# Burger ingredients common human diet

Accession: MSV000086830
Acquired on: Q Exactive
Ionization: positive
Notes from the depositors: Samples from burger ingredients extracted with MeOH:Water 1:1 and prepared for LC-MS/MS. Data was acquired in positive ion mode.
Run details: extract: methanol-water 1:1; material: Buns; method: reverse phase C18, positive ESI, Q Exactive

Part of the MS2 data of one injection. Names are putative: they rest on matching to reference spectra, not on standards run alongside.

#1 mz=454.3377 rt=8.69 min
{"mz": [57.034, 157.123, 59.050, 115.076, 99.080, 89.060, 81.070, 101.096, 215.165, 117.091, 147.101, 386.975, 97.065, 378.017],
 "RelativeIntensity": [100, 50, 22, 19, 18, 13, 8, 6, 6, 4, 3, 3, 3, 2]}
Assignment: Ion C22H48NO8+, likely [M+NH4]+ of C22H44O8; structure open. Likely class: Organooxygen compounds.
Peak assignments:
215.165 C12H23O3+
157.123 C9H17O2+
115.076 C6H11O2+
101.096 C6H13O+
99.080 C6H11O+
89.060 C4H9O2+
81.070 C6H9+
59.050 C3H7O+
57.034 C3H5O+

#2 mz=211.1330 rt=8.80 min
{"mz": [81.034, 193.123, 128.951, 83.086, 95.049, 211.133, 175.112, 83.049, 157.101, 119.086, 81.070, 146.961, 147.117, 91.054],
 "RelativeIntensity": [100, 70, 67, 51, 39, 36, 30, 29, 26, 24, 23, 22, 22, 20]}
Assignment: The ion is C12H19O3+.
Peak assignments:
211.133 C12H19O3+ (precursor)
193.123 C12H17O2+ (H2O lost)
175.112 C12H15O+ (2 H2O lost)
157.101 C12H13+ (3 H2O lost)
147.117 C11H15+ (CH2O2 + H2O lost)
119.086 C9H11+ (C3H8O3 lost)
95.049 C6H7O+
91.054 C7H7+
83.086 C6H11+
83.049 C5H7O+
81.070 C6H9+
81.034 C5H5O+

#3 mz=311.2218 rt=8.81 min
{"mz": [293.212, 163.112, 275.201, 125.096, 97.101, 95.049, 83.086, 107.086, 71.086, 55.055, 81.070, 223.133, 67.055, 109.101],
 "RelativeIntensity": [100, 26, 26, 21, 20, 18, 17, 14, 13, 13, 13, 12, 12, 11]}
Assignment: The ion is C18H31O4+.
Peak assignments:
293.212 C18H29O3+ (H2O lost)
275.201 C18H27O2+ (2 H2O lost)
223.133 C13H19O3+ (C5H12O lost)
163.112 C11H15O+
125.096 C8H13O+
109.101 C8H13+
107.086 C8H11+
97.101 C7H13+
95.049 C6H7O+
83.086 C6H11+
81.070 C6H9+
71.086 C5H11+
67.055 C5H7+
55.055 C4H7+

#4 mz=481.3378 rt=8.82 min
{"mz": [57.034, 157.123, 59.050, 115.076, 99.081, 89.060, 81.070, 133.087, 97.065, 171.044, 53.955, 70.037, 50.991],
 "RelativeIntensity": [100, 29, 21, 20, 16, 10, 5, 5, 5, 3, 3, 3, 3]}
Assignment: Tentative composition C24H49O9+.
Peak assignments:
157.123 C9H17O2+
133.087 C6H13O3+
115.076 C6H11O2+
99.081 C6H11O+
97.065 C6H9O+
89.060 C4H9O2+
81.070 C6H9+
59.050 C3H7O+
57.034 C3H5O+

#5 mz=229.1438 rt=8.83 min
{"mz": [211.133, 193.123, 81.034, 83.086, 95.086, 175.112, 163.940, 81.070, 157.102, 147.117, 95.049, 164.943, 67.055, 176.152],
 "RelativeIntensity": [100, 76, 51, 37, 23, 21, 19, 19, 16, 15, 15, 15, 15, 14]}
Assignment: Ion C12H21O4+, likely [M+H]+ of C12H20O4; structure open.
Candidates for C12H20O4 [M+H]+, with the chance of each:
9,12-Dioxo-dodecanoic acid, O=CCCC(=O)CCCCCCCC(=O)O, p=18%
7-(3-hydroxy-6-oxabicyclo[3.1.0]hexan-2-yl)heptanoic acid, O=C(O)CCCCCCC1C(O)CC2OC21, p=4%
none of these, p=78%
Peak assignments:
211.133 C12H19O3+ (H2O lost)
193.123 C12H17O2+ (2 H2O lost)
175.112 C12H15O+ (3 H2O lost)
157.102 C12H13+ (H8O4 lost)
147.117 C11H15+ (CH6O4 lost)
95.086 C7H11+
95.049 C6H7O+
83.086 C6H11+
81.070 C6H9+
81.034 C5H5O+
67.055 C5H7+

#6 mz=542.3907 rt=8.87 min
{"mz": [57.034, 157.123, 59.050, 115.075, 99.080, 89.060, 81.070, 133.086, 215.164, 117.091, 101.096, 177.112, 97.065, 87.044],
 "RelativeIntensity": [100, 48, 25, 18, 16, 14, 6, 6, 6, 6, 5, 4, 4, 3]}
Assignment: Ion C26H56NO10+, likely [M+NH4]+ of C26H52O10; structure open. Likely class: Organooxygen compounds.
Candidates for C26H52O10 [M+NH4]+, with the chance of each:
C=CCOCC(C)OCC(C)OCC(C)OCC(C)OCC(C)OCCOCCOCCOCCO (in silico), p=16%
C=CCOC(C)COC(C)COC(C)COC(C)COC(C)COCCOCCOCCOCCO (in silico), p=3%
none of these, p=81%
Peak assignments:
215.164 C12H23O3+
177.112 C8H17O4+
157.123 C9H17O2+
133.086 C6H13O3+
117.091 C6H13O2+
115.075 C6H11O2+
101.096 C6H13O+
99.080 C6H11O+
89.060 C4H9O2+
81.070 C6H9+
59.050 C3H7O+
57.034 C3H5O+

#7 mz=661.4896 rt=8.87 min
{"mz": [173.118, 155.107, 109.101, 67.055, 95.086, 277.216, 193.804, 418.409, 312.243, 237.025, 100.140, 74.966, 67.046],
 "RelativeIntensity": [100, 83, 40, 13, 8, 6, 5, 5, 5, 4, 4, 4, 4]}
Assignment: The ion is C36H69O10+.
Peak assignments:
277.216 C18H29O2+
237.025 C7H9O9+
173.118 C9H17O3+
155.107 C9H15O2+
109.101 C8H13+
95.086 C7H11+
67.055 C5H7+

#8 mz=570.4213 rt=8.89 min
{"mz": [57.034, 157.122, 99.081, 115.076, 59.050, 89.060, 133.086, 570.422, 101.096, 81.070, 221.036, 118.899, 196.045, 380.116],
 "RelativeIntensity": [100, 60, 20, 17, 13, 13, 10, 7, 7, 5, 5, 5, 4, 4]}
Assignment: Ion C28H60NO10+, likely [M+NH4]+ of C28H56O10; structure open.
Peak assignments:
570.422 C28H60NO10+ (precursor)
196.045 C5H10NO7+
157.122 C9H17O2+
133.086 C6H13O3+
115.076 C6H11O2+
101.096 C6H13O+
99.081 C6H11O+
89.060 C4H9O2+
81.070 C6H9+
59.050 C3H7O+
57.034 C3H5O+

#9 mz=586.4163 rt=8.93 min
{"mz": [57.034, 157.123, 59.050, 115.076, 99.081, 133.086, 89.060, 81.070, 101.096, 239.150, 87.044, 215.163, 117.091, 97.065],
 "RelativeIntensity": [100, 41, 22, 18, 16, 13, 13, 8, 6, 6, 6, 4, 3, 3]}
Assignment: Ion C28H60NO11+, likely [M+NH4]+ of C28H56O11; structure open. Likely class: Organooxygen compounds.
Candidates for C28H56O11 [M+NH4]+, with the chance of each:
C=CCOCC(C)OCC(C)OCC(C)OCC(C)OCC(C)OCCOCCOCCOCCOCCO (in silico), p=16%
none of these, p=84%
Peak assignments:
239.150 C10H23O6+
157.123 C9H17O2+
133.086 C6H13O3+
115.076 C6H11O2+
101.096 C6H13O+
99.081 C6H11O+
89.060 C4H9O2+
87.044 C4H7O2+
81.070 C6H9+
59.050 C3H7O+
57.034 C3H5O+

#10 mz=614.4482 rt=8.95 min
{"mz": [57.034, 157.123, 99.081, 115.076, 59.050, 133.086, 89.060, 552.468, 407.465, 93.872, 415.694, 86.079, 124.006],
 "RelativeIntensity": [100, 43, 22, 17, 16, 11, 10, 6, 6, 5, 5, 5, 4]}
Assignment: Ion C30H64NO11+, likely [M+NH4]+ of C30H60O11; structure open.
Candidates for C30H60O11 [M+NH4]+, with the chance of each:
C=CCOCC(C)OCC(C)OCC(C)OCC(C)OCC(C)OCC(C)OCC(C)OCCOCCOCCO (in silico), p=7%
CC(O)COC(C)COC(C)COC(C)COC(C)COC(C)COC(C)COC(C)COC(C)COCC1CO1 (in silico), p=3%
none of these, p=90%
Peak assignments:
157.123 C9H17O2+
133.086 C6H13O3+
115.076 C6H11O2+
99.081 C6H11O+
89.060 C4H9O2+
59.050 C3H7O+
57.034 C3H5O+

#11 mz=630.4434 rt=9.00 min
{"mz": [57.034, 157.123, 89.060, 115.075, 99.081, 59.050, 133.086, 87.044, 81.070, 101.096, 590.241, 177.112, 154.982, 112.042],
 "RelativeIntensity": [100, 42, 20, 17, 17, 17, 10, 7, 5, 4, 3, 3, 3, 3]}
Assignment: Ion C30H64NO12+, likely [M+NH4]+ of C30H60O12; structure open. Likely class: Organooxygen compounds.
Candidates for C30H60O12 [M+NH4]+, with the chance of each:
C=CCOCC(C)OCC(C)OCC(C)OCC(C)OCC(C)OCCOCCOCCOCCOCCOCCO (in silico), p=17%
none of these, p=83%
Peak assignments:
157.123 C9H17O2+
133.086 C6H13O3+
115.075 C6H11O2+
101.096 C6H13O+
99.081 C6H11O+
89.060 C4H9O2+
87.044 C4H7O2+
81.070 C6H9+
59.050 C3H7O+
57.034 C3H5O+

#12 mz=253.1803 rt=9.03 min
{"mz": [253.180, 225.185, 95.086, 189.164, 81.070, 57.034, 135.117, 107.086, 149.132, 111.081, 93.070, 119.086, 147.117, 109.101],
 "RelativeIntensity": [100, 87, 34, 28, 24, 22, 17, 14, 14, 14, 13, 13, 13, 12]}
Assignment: The ion is C15H25O3+.
Peak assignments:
253.180 C15H25O3+ (precursor)
225.185 C14H25O2+ (CO lost)
189.164 C14H21+ (CH2O2 + H2O lost)
149.132 C11H17+
147.117 C11H15+
135.117 C10H15+
119.086 C9H11+
111.081 C7H11O+
109.101 C8H13+
107.086 C8H11+
95.086 C7H11+
93.070 C7H9+
81.070 C6H9+
57.034 C3H5O+

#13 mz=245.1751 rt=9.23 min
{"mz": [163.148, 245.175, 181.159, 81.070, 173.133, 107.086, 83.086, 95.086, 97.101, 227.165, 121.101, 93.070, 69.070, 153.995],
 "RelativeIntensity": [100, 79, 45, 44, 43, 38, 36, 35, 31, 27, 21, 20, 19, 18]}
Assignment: C13H24O4, seen as [M+H]+. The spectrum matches Brassylic acid, O=C(O)CCCCCCCCCCCC(=O)O (MSI level 2). In shorthand, FA 13:1;O2. The spectrum does not place double bonds or branches. (Lipids and lipid-like molecules > Fatty Acyls).
Peak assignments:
245.175 C13H25O4+ (precursor)
227.165 C13H23O3+ (H2O lost)
181.159 C12H21O+ (CH2O2 + H2O lost)
173.133 C13H17+ (H8O4 lost)
163.148 C12H19+ (CH6O4 lost)
121.101 C9H13+
107.086 C8H11+
97.101 C7H13+
95.086 C7H11+
93.070 C7H9+
83.086 C6H11+
81.070 C6H9+
69.070 C5H9+

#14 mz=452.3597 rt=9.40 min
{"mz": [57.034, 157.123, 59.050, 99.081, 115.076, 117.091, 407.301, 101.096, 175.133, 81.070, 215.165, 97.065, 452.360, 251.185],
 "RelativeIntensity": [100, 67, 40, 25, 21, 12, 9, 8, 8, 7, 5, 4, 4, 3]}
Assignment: Ion C23H50NO7+, likely [M+NH4]+ of C23H46O7; structure open. Likely class: Organooxygen compounds.
Peak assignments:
452.360 C23H50NO7+ (precursor)
407.301 C21H43O7+ (C2H7N lost)
215.165 C12H23O3+
175.133 C9H19O3+
157.123 C9H17O2+
117.091 C6H13O2+
115.076 C6H11O2+
101.096 C6H13O+
99.081 C6H11O+
97.065 C6H9O+
81.070 C6H9+
59.050 C3H7O+
57.034 C3H5O+

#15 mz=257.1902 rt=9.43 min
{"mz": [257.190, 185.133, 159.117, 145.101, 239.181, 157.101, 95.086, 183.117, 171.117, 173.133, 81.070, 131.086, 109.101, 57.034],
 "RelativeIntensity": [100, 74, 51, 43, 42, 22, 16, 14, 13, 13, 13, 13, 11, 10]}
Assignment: The ion is C18H25O+.
Peak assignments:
257.190 C18H25O+ (precursor)
239.181 C18H23+ (H2O lost)
185.133 C14H17+ (C4H8O lost)
183.117 C14H15+ (C4H10O lost)
173.133 C13H17+ (C5H8O lost)
171.117 C13H15+ (C5H10O lost)
159.117 C12H15+ (C6H10O lost)
157.101 C12H13+
145.101 C11H13+
131.086 C10H11+
109.101 C8H13+
95.086 C7H11+
81.070 C6H9+
57.034 C3H5O+

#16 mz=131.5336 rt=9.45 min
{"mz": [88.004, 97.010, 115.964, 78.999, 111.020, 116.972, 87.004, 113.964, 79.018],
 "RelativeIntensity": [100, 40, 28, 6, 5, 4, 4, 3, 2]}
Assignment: Unassigned.

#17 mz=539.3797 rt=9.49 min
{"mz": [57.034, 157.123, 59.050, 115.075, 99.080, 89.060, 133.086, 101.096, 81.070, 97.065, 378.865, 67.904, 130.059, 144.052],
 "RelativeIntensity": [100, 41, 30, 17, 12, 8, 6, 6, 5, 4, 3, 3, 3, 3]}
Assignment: Tentative composition C27H55O10+.
Candidates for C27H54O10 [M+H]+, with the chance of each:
C=CCOCC(C)OCC(C)OCC(C)OCC(C)OCC(C)OCC(C)OCCOCCOCCO (in silico), p=14%
none of these, p=86%
Peak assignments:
157.123 C9H17O2+
133.086 C6H13O3+
115.075 C6H11O2+
101.096 C6H13O+
99.080 C6H11O+
89.060 C4H9O2+
81.070 C6H9+
59.050 C3H7O+
57.034 C3H5O+

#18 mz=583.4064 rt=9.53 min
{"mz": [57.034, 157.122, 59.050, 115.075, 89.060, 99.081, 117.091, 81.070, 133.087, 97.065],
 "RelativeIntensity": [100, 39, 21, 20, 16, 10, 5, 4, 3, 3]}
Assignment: The ion is C29H59O11+. This ion alone may not settle the call.
Peak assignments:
157.122 C9H17O2+
117.091 C6H13O2+
115.075 C6H11O2+
99.081 C6H11O+
89.060 C4H9O2+
59.050 C3H7O+
57.034 C3H5O+

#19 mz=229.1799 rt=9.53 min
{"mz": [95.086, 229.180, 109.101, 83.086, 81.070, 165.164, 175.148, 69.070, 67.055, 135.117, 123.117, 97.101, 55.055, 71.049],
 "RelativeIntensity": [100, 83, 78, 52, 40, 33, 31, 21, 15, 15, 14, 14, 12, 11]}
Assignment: The ion is C13H25O3+. Likely class: Fatty Acyls.
Peak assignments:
229.180 C13H25O3+ (precursor)
175.148 C13H19+ (3 H2O lost)
165.164 C12H21+ (CH2O2 + H2O lost)
135.117 C10H15+ (C3H10O3 lost)
123.117 C9H15+
109.101 C8H13+
97.101 C7H13+
95.086 C7H11+
83.086 C6H11+
81.070 C6H9+
71.049 C4H7O+
69.070 C5H9+
67.055 C5H7+
55.055 C4H7+

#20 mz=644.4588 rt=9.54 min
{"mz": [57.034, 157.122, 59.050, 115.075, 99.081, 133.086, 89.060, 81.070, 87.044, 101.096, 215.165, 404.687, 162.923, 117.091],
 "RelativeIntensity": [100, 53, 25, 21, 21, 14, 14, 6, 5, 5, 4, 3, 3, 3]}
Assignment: Ion C31H66NO12+, likely [M+NH4]+ of C31H62O12; structure open. Likely class: Organooxygen compounds.
Candidates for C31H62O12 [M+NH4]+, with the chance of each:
C=CCOCC(C)OCC(C)OCC(C)OCC(C)OCC(C)OCC(C)OCCOCCOCCOCCOCCO (in silico), p=10%
none of these, p=90%
Peak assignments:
215.165 C12H23O3+
157.122 C9H17O2+
133.086 C6H13O3+
115.075 C6H11O2+
101.096 C6H13O+
99.081 C6H11O+
89.060 C4H9O2+
87.044 C4H7O2+
81.070 C6H9+
59.050 C3H7O+
57.034 C3H5O+

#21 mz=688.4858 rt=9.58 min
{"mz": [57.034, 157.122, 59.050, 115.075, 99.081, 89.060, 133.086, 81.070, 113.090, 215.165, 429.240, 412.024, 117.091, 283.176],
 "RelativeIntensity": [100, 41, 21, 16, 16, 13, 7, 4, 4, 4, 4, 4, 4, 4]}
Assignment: Ion C33H70NO13+, likely [M+NH4]+ of C33H66O13; structure open. Likely class: Organooxygen compounds.
Peak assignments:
215.165 C12H23O3+
157.122 C9H17O2+
133.086 C6H13O3+
115.075 C6H11O2+
99.081 C6H11O+
89.060 C4H9O2+
81.070 C6H9+
59.050 C3H7O+
57.034 C3H5O+

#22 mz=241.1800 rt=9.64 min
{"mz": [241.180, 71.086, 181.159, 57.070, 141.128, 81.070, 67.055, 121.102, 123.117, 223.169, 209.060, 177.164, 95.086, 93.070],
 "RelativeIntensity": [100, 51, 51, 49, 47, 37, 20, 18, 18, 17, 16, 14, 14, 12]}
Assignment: The ion is C14H25O3+.
Candidates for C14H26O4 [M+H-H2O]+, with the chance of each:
CCCCCCCCC(=O)CCC(O)CC(=O)O (in silico), p=9%
6-hydroxy-4-oxotetradecanoic acid, CCCCCCCCC(O)CC(=O)CCC(=O)O, p=4%
none of these, p=87%
Peak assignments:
241.180 C14H25O3+ (precursor)
223.169 C14H23O2+ (H2O lost)
181.159 C12H21O+ (C2H4O2 lost)
177.164 C13H21+ (CH2O2 + H2O lost)
141.128 C9H17O+
123.117 C9H15+
121.102 C9H13+
95.086 C7H11+
93.070 C7H9+
81.070 C6H9+
71.086 C5H11+
67.055 C5H7+
57.070 C4H9+

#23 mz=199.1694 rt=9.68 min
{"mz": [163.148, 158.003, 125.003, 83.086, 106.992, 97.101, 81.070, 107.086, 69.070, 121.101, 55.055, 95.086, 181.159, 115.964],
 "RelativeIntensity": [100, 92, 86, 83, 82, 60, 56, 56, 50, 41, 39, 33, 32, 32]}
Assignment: The ion is C12H23O2+.
Peak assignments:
181.159 C12H21O+ (H2O lost)
163.148 C12H19+ (2 H2O lost)
121.101 C9H13+ (C3H10O2 lost)
107.086 C8H11+ (C4H12O2 lost)
97.101 C7H13+
95.086 C7H11+
83.086 C6H11+
81.070 C6H9+
69.070 C5H9+
55.055 C4H7+

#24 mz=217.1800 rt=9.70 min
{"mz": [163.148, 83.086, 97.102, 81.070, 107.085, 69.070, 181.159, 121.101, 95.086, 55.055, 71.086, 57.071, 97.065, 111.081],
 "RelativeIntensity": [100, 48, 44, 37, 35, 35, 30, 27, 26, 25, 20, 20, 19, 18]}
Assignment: Ion C12H25O3+, likely [M+H]+ of C12H24O3; structure open. Likely class: Fatty Acyls.
Peak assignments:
181.159 C12H21O+ (2 H2O lost)
163.148 C12H19+ (3 H2O lost)
121.101 C9H13+ (C3H12O3 lost)
111.081 C7H11O+
107.085 C8H11+
97.102 C7H13+
97.065 C6H9O+
95.086 C7H11+
83.086 C6H11+
81.070 C6H9+
71.086 C5H11+
69.070 C5H9+
57.071 C4H9+
55.055 C4H7+

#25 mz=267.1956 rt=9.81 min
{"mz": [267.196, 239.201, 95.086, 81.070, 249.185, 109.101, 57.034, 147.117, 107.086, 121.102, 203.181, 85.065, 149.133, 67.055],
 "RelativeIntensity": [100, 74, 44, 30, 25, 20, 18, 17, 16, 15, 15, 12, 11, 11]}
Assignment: The ion is C16H27O3+.
Peak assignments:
267.196 C16H27O3+ (precursor)
249.185 C16H25O2+ (H2O lost)
239.201 C15H27O2+ (CO lost)
203.181 C15H23+ (CH2O2 + H2O lost)
149.133 C11H17+
147.117 C11H15+
121.102 C9H13+
109.101 C8H13+
107.086 C8H11+
95.086 C7H11+
85.065 C5H9O+
81.070 C6H9+
67.055 C5H7+
57.034 C3H5O+

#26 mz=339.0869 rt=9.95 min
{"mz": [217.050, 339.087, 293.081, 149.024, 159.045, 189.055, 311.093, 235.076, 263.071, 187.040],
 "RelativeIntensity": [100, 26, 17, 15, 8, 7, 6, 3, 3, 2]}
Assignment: The ion is C19H15O6+.
Peak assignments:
339.087 C19H15O6+ (precursor)
311.093 C18H15O5+ (CO lost)
293.081 C18H13O4+ (CH2O2 lost)
217.050 C12H9O4+
189.055 C11H9O3+
159.045 C10H7O2+
149.024 C8H5O3+

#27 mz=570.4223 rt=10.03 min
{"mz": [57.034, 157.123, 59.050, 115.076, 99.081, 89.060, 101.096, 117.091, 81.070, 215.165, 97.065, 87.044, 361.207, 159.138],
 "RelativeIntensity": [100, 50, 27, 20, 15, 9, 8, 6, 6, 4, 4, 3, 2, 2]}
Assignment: Ion C28H60NO10+, likely [M+NH4]+ of C28H56O10; structure open.
Peak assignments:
215.165 C12H23O3+
157.123 C9H17O2+
117.091 C6H13O2+
115.076 C6H11O2+
101.096 C6H13O+
99.081 C6H11O+
89.060 C4H9O2+
81.070 C6H9+
59.050 C3H7O+
57.034 C3H5O+

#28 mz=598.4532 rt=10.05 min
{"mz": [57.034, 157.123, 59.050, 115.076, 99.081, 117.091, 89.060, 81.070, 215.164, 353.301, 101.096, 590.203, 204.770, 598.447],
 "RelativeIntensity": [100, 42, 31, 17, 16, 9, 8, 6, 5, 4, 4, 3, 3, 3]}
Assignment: Ion C30H64NO10+, likely [M+NH4]+ of C30H60O10; structure open. Likely class: Organooxygen compounds.
Candidates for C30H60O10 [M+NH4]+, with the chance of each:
C=CCOCC(C)OCC(C)OCC(C)OCC(C)OCC(C)OCC(C)OCC(C)OCC(C)OCC(C)O (in silico), p=18%
C=CCOC(C)COC(C)COC(C)COC(C)COC(C)COC(C)COC(C)COC(C)COC(C)CO (in silico), p=5%
none of these, p=77%
Peak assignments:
598.447 C30H64NO10+ (precursor)
215.164 C12H23O3+
157.123 C9H17O2+
117.091 C6H13O2+
115.076 C6H11O2+
99.081 C6H11O+
89.060 C4H9O2+
81.070 C6H9+
59.050 C3H7O+
57.034 C3H5O+

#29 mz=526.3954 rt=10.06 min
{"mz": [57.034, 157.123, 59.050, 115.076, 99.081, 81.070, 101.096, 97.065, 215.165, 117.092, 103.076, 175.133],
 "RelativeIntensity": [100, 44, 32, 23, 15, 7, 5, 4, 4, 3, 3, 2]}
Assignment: Ion C26H56NO9+, likely [M+NH4]+ of C26H52O9; structure open. Likely class: Organooxygen compounds.
Peak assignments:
157.123 C9H17O2+
115.076 C6H11O2+
101.096 C6H13O+
99.081 C6H11O+
81.070 C6H9+
59.050 C3H7O+
57.034 C3H5O+

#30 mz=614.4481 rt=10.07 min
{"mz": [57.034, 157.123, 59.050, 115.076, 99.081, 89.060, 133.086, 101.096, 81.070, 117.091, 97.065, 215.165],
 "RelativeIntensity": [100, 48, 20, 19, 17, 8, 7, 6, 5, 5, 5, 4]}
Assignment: Ion C30H64NO11+, likely [M+NH4]+ of C30H60O11; structure open.
Candidates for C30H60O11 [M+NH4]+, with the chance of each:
C=CCOCC(C)OCC(C)OCC(C)OCC(C)OCC(C)OCC(C)OCC(C)OCCOCCOCCO (in silico), p=7%
CC(O)COC(C)COC(C)COC(C)COC(C)COC(C)COC(C)COC(C)COC(C)COCC1CO1 (in silico), p=3%
none of these, p=90%
Peak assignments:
215.165 C12H23O3+
157.123 C9H17O2+
133.086 C6H13O3+
117.091 C6H13O2+
115.076 C6H11O2+
101.096 C6H13O+
99.081 C6H11O+
97.065 C6H9O+
89.060 C4H9O2+
81.070 C6H9+
59.050 C3H7O+
57.034 C3H5O+

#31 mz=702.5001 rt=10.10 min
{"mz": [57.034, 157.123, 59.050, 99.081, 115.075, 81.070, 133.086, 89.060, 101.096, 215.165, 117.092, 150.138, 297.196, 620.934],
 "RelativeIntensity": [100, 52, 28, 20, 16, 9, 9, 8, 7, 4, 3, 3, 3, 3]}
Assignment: Ion C34H72NO13+, likely [M+NH4]+ of C34H68O13; structure open.
Peak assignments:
215.165 C12H23O3+
157.123 C9H17O2+
133.086 C6H13O3+
115.075 C6H11O2+
101.096 C6H13O+
99.081 C6H11O+
89.060 C4H9O2+
81.070 C6H9+
59.050 C3H7O+
57.034 C3H5O+

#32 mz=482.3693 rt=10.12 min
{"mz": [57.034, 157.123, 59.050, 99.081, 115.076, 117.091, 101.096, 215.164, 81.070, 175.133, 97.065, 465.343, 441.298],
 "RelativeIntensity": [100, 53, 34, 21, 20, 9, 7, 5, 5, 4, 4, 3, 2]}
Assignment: Ion C24H52NO8+, likely [M+NH4]+ of C24H48O8; structure open. Likely class: Organooxygen compounds.
Candidates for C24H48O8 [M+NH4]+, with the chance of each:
C=CCOCC(C)OCC(C)OCC(C)OCC(C)OCC(C)OCC(C)OCC(C)O (in silico), p=22%
none of these, p=78%
Peak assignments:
215.164 C12H23O3+
175.133 C9H19O3+
157.123 C9H17O2+
117.091 C6H13O2+
115.076 C6H11O2+
101.096 C6H13O+
99.081 C6H11O+
81.070 C6H9+
59.050 C3H7O+
57.034 C3H5O+

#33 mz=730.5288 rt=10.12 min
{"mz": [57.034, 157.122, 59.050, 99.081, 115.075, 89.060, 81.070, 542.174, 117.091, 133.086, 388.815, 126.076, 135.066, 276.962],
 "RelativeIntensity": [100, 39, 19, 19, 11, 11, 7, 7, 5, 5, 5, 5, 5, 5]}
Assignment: Ion C36H76NO13+, likely [M+NH4]+ of C36H72O13; structure open.
Candidates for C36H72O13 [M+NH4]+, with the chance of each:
CC(O)COC(C)COC(C)COC(C)COC(C)COC(C)COC(C)COC(C)COC(C)COC(C)COC(C)COCC1CO1 (in silico), p=5%
CC(CO)OCC(C)OCC(C)OCC(C)OCC(C)OCC(C)OCC(C)OCC(C)OCC(C)OCC(C)OCC(C)OCC1CO1 (in silico), p=4%
C=CCOCC(C)OCC(C)OCC(C)OCC(C)OCC(C)OCC(C)OCC(C)OCC(C)OCC(C)OCCOCCOCCO (in silico), p=3%
none of these, p=88%
Peak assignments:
157.122 C9H17O2+
133.086 C6H13O3+
117.091 C6H13O2+
115.075 C6H11O2+
99.081 C6H11O+
89.060 C4H9O2+
81.070 C6H9+
59.050 C3H7O+
57.034 C3H5O+
